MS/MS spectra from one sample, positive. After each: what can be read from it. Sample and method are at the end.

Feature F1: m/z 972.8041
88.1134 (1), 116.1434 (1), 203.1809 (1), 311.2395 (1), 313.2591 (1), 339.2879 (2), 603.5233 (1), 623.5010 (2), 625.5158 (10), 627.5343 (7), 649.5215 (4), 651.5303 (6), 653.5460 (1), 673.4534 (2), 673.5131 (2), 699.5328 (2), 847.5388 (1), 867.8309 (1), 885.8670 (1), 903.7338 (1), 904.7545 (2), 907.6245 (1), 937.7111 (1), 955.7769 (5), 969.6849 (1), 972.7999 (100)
Ion formula C63H106NO6+; adduct and structure open. Class: Glycerolipids. Elutes at 10.2 min.
Assigned peaks: m/z 203.1809 C15H23+; m/z 311.2395 C22H31O+; m/z 339.2879 C21H39O3+; m/z 623.5010 C41H67O4+; m/z 625.5158 C41H69O4+; m/z 627.5343 C41H71O4+; m/z 649.5215 C43H69O4+; m/z 651.5303 C43H71O4+; m/z 653.5460 C43H73O4+; m/z 699.5328 C47H71O4+; m/z 904.7545 C62H98NO3+ (CH8O3 lost); m/z 955.7769 C63H103O6+ (NH3 lost); m/z 972.7999 C63H106NO6+ (precursor)

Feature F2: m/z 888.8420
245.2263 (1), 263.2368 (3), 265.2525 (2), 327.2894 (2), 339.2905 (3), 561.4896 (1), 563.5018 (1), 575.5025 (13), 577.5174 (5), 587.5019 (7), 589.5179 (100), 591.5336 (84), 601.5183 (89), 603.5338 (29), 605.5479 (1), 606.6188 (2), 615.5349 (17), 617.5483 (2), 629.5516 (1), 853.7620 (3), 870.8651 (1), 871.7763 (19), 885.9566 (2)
Formula C57H106O5 ([M+NH4]+), rings plus double bonds: 5. No structure assigned. Elutes at 10.5 min.
Assigned peaks: m/z 575.5025 C37H67O4+; m/z 577.5174 C37H69O4+; m/z 589.5179 C38H69O4+; m/z 591.5336 C38H71O4+; m/z 603.5338 C39H71O4+

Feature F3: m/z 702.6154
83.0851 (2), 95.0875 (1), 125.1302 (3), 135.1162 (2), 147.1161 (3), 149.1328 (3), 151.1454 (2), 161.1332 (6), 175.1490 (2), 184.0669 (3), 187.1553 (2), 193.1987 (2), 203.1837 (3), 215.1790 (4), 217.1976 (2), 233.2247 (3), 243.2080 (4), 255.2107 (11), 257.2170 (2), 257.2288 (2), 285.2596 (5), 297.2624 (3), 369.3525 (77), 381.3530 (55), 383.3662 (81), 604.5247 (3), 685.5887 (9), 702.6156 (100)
CE 21:5, C48H76O2, [M+NH4]+; cholesteryl ester by its class-specific fragments. The chain is known only by its carbons and double bonds. Elutes at 10.4 min.
Assigned peaks: m/z 147.1161 C11H15+; m/z 161.1332 C12H17+; m/z 215.1790 C16H23+; m/z 255.2107 C19H27+; m/z 285.2596 C21H33+; m/z 369.3525 C27H45+; m/z 381.3530 C28H45+; m/z 383.3662 C28H47+; m/z 685.5887 C48H77O2+ (NH3 lost); m/z 702.6156 C48H80NO2+ (precursor)

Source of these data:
Organism: Homo sapiens
Sample metadata: material: plasma; clinical group: healthy control; treatment: rest; method: reversed-phase LC-MS, positive mode, QTOF
Study: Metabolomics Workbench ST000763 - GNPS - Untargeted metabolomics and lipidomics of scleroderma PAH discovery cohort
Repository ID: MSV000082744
